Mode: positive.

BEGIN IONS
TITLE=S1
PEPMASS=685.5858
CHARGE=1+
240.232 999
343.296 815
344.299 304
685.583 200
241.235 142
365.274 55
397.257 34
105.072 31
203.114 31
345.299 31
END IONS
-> Composition C38H77N4O6+; not identified further. It comes off at 274 s.
Peaks:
- 685.583: C38H77N4O6+ precursor
- 240.232: C15H30NO+

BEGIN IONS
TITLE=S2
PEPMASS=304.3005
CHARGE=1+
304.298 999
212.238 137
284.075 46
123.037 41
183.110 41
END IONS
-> Composition C21H38N+; not identified further. Class: Benzene and substituted derivatives. It comes off at 332 s.
Peaks:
- 304.298: C21H38N+ precursor
- 212.238: C14H30N+ (loss of C7H8)

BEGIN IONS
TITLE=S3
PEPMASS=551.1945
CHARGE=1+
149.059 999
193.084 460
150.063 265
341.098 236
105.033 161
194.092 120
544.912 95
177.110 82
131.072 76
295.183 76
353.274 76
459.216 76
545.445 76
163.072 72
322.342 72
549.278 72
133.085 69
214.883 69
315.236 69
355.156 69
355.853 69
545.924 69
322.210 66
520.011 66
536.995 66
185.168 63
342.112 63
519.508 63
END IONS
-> Likely formula C30H30O10 ([M+H]+, ion C30H31O10+). Class: Benzene and substituted derivatives. It comes off at 359 s.
Peaks:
- 341.098: C19H17O6+
- 193.084: C11H13O3+
- 177.110: C8H17O4+
- 149.059: C9H9O2+
- 133.085: C6H13O3+
- 105.033: C7H5O+
Candidates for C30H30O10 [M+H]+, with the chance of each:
- O=C(OCCOCCOC(=O)c1ccccc1C(=O)OCCOCCOC(=O)c1ccccc1)c1ccccc1 (in silico): 0.22
- something else: 0.78

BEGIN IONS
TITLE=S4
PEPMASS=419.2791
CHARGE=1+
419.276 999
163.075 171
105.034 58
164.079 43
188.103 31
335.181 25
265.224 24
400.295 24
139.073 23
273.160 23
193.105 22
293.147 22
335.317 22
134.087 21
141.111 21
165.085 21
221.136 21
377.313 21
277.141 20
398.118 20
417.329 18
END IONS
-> Likely formula C23H40O5 ([M+Na]+, ion C23H40NaO5+). Another ion of the same compound would help confirm this. It comes off at 387 s.
Peaks:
- 419.276: C23H40NaO5+ precursor
- 335.181: C17H28NaO5+ (loss of C6H12)
- 277.141: C14H22NaO4+ (loss of C9H18O)
- 193.105: C8H17O5+
- 163.075: C10H11O2+
- 105.034: C7H5O+

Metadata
Organism or sample type: Homo sapiens
Instrument: maXis
Study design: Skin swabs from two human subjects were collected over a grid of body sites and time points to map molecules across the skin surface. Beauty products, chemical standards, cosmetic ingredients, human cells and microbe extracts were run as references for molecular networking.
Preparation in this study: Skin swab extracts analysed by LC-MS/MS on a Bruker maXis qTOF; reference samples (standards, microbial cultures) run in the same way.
This injection: material: skin swab
Study: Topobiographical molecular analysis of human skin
